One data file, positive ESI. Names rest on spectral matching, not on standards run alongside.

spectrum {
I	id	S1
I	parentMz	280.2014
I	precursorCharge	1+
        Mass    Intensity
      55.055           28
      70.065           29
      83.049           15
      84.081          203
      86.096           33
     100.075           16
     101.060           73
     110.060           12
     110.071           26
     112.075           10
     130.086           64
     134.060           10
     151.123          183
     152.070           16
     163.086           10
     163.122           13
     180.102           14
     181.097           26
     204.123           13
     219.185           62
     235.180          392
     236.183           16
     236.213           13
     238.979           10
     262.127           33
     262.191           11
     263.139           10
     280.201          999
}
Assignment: Tentative composition C15H26N3O2+. Observed at 24 s.

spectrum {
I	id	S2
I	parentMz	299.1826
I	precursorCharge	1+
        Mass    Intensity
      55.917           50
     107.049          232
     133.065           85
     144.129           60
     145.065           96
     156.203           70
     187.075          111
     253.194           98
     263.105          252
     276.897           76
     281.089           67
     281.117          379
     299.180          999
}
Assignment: No annotation. Observed at 197 s.

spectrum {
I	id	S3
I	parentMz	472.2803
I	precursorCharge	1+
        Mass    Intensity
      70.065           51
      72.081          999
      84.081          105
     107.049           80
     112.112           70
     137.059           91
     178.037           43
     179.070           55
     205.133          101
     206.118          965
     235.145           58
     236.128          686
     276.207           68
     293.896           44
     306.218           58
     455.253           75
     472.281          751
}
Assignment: Likely formula C26H37N3O5 ([M+H]+, ion C26H38N3O5+). Likely class: Phenols. Observed at 171 s.
Chance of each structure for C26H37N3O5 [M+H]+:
  COc1cc(CCC(=O)NCCCN(CCCCN)C(=O)CCc2ccc(O)cc2)ccc1O (in silico): 0.12
  COc1cc(CCC(=O)N(CCCCN)CCCNC(=O)CCc2ccc(O)cc2)ccc1O (in silico): 0.05
  none of these: 0.83

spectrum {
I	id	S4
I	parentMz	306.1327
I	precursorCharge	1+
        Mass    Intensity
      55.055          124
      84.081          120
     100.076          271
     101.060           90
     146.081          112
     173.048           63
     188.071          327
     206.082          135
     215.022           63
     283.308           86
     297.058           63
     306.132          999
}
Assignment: Assigned ions: 206.082 C11H12NO3+, 188.071 C11H10NO2+, 146.081 C6H12NO3+, 100.076 C5H10NO+, 84.081 C5H10N+, 55.055 C4H7+. Tentative composition C16H20NO5+. Observed at 72 s.

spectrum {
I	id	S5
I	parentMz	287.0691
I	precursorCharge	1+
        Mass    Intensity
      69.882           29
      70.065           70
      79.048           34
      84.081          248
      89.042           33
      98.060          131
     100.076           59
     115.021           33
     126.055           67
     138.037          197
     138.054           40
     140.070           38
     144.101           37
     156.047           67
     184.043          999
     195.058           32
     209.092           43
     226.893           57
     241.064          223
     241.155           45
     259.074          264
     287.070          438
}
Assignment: Fragments: 259.074 C10H15N2O4S+, 184.043 C8H10NO2S+. The ion is C11H15N2O5S+. Observed at 37 s.

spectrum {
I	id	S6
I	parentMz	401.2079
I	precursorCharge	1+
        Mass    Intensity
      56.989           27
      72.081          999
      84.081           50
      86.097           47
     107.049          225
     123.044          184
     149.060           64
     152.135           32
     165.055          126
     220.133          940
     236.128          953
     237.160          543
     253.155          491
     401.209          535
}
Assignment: Fragment formulas: 236.128 C13H18NO3+, 72.081 C4H10N+. Likely formula C22H28N2O5 ([M+H]+, ion C22H29N2O5+). Likely class: Phenols. Observed at 179 s.
Chance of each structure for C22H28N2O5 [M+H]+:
  O=C(CCc1ccc(O)cc1)NCCCCNC(=O)CCc1ccc(O)c(O)c1 (in silico): 0.21
  none of these: 0.79

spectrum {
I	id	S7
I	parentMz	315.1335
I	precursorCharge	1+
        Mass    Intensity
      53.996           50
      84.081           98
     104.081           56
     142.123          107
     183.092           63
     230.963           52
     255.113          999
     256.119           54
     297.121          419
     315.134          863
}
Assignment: Likely formula C17H18N2O4 ([M+H]+, ion C17H19N2O4+). Observed at 178 s.
Chance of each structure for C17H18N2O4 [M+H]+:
  DMCM, CCc1c(C(=O)OC)ncc2[nH]c3cc(OC)c(OC)cc3c12: 0.17
  none of these: 0.83

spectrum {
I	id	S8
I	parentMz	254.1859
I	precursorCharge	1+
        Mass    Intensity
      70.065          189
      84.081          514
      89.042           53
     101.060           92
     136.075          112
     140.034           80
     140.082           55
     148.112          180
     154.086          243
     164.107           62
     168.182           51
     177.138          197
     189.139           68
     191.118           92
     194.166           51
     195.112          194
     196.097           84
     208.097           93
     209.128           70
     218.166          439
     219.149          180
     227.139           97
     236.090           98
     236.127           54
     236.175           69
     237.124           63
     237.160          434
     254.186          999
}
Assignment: Assigned ions: 237.160 C13H21N2O2+, 218.166 C13H20N3+, 195.112 C10H15N2O2+, 177.138 C11H17N2+, 154.086 C8H12NO2+, 84.081 C5H10N+. The ion is C13H24N3O2+. Observed at 37 s.

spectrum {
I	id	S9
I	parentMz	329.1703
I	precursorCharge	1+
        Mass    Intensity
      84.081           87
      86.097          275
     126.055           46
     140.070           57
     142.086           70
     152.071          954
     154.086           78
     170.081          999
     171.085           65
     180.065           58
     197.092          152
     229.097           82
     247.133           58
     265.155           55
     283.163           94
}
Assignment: Likely formula C15H24N2O6 ([M+H]+, ion C15H25N2O6+). Likely class: Carboxylic acids and derivatives. Observed at 175 s.

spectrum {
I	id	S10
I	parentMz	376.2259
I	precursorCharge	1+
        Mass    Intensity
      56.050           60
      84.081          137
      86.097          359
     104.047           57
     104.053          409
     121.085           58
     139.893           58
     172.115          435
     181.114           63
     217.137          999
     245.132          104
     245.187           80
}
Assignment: Fragments: 217.137 C10H21N2OS+, 172.115 C9H18NS+, 104.053 C4H10NS+. Likely formula C17H33N3O4S ([M+H]+, ion C17H34N3O4S+). Likely class: Carboxylic acids and derivatives. Observed at 187 s.

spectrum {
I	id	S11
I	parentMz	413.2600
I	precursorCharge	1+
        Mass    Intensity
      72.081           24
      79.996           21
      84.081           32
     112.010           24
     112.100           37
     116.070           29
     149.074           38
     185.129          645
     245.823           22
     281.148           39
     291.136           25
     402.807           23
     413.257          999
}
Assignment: Unknown. Observed at 193 s.

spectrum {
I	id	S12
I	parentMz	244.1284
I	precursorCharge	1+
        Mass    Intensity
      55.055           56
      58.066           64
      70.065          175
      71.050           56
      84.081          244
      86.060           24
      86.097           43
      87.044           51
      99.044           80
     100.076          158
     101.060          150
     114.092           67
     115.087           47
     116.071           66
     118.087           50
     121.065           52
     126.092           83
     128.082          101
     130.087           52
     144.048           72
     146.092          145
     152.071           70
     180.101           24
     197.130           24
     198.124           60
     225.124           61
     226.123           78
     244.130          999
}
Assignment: Assigned ions: 100.076 C5H10NO+, 84.081 C5H10N+, 70.065 C4H8N+. The ion is C10H18N3O4+. Observed at 26 s.

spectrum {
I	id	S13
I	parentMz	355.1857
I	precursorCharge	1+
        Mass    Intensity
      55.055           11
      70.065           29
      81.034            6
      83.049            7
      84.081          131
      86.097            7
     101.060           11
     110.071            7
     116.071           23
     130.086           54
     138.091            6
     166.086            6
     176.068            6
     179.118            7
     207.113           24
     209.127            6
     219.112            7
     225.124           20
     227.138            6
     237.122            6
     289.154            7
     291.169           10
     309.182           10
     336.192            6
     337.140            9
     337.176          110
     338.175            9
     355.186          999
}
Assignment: Assigned ions: 337.176 C17H25N2O5+, 130.086 C6H12NO2+, 84.081 C5H10N+. Likely formula C17H26N2O6 ([M+H]+, ion C17H27N2O6+). Likely class: Carboxylic acids and derivatives. Observed at 27 s.

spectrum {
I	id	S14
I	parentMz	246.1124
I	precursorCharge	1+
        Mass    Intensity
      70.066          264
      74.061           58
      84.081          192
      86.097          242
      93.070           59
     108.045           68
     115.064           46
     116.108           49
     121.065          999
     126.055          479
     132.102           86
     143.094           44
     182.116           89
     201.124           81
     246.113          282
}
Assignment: The ion is C14H16NO3+. Observed at 40 s.

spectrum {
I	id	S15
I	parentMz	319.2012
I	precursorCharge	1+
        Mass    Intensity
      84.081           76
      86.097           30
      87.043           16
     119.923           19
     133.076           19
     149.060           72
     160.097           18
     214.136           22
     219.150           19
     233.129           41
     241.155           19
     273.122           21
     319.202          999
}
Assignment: Tentative composition C18H27N2O3+. Observed at 155 s.

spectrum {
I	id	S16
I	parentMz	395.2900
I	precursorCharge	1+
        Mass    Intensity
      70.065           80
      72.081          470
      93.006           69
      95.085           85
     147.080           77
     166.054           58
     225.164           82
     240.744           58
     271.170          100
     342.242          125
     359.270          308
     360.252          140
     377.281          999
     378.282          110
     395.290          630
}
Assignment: Assigned ions: 377.281 C22H37N2O3+, 360.252 C22H34NO3+, 359.270 C22H35N2O2+, 72.081 C4H10N+. Likely formula C22H38N2O4 ([M+H]+, ion C22H39N2O4+). Observed at 199 s.

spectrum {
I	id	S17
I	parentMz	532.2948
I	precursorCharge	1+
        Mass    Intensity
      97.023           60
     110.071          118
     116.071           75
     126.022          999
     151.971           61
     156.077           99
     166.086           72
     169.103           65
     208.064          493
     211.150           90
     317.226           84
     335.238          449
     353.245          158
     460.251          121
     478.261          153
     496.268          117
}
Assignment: Likely formula C26H45NO8S ([M+H]+, ion C26H46NO8S+). Likely class: Steroids and steroid derivatives. Observed at 202 s.
Chance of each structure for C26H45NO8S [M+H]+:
  CC(CCC(=O)NCCS(=O)(=O)O)C1C(O)CC2C3C(O)C(O)C4CC(O)CCC4(C)C3CCC21C (in silico): 0.09
  CC(CCC(=O)NCCS(=O)(=O)O)C1CCC2C3C(O)CC4C(O)C(O)CCC4(C)C3CC(O)C12C: 0.07
  CC(CCC(=O)NCCS(=O)(=O)O)C1CCC2(O)C3C(O)CC4CC(O)CC(O)C4(C)C3CCC12C: 0.07
  none of these: 0.77

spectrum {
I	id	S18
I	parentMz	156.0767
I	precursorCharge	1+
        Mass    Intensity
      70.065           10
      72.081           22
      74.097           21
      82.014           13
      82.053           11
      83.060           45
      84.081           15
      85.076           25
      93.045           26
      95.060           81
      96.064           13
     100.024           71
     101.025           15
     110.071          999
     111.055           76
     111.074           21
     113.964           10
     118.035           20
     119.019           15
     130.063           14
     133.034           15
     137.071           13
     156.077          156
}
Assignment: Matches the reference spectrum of histidine. Formula C6H9N3O2, ion [M+H]+, structure NC(Cc1cnc[nH]1)C(=O)O. Belongs to Organic acids and derivatives > Carboxylic acids and derivatives. Observed at 15 s.

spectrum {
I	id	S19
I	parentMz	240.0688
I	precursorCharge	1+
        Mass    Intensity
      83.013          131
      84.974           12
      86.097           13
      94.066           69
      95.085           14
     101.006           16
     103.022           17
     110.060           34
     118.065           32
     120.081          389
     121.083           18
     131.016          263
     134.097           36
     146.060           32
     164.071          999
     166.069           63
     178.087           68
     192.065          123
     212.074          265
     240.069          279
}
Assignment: Tentative composition C11H14NO3S+. Observed at 179 s.
Chance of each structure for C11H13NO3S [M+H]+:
  CSCCC1C(=O)OCc2ccc(C=O)n21: 0.10
  none of these: 0.90

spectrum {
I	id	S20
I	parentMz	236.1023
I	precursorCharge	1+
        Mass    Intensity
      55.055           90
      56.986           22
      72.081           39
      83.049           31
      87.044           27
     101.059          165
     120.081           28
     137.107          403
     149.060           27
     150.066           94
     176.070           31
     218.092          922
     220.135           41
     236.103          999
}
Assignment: Peaks explained: 218.092 C11H12N3O2+, 150.066 C7H8N3O+, 137.107 C8H13N2+, 101.059 C5H9O2+, 72.081 C4H10N+, 55.055 C4H7+. Likely formula C11H13N3O3 ([M+H]+, ion C11H14N3O3+). Observed at 53 s.
Chance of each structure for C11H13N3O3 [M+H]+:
  4-[(2-oxo-1,3-dihydrobenzimidazol-5-yl)amino]butanoic acid, O=C(O)CCCNc1ccc2[nH]c(=O)[nH]c2c1: 0.37
  none of these: 0.63

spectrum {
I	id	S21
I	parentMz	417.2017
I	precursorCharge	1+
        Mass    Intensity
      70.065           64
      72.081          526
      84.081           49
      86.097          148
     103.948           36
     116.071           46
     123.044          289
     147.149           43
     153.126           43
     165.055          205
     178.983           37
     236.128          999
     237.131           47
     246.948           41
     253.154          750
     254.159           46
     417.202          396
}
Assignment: Fragments: 253.154 C13H21N2O3+, 236.128 C13H18NO3+, 165.055 C9H9O3+, 123.044 C7H7O2+, 86.097 C5H12N+, 72.081 C4H10N+. Likely formula C22H28N2O6 ([M+H]+, ion C22H29N2O6+). Likely class: Phenols. Observed at 166 s.
Chance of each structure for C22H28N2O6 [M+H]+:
  O=C(CCc1ccc(O)c(O)c1)NCCCCNC(=O)CCc1ccc(O)c(O)c1 (in silico): 0.20
  O=C(CCc1ccc(O)cc1O)NCCCCNC(=O)CCc1ccc(O)cc1O: 0.04
  none of these: 0.76

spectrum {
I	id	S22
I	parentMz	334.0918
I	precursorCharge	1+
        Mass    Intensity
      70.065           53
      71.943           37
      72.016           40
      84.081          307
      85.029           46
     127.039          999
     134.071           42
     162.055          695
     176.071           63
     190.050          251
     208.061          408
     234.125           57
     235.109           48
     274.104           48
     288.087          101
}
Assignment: Level 4: C16H15NO7 | [M+H]+. Observed at 140 s.

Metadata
Species: Rattus norvegicus
MS platform: Q Exactive
Preparation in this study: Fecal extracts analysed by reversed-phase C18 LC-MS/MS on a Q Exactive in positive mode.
Sample metadata: material: feces; treatment: prebiotic diet
Dataset: ONR Primary - Rat - fecal
Tags: ONR, Stool, metabolomics, sleep, GNPS
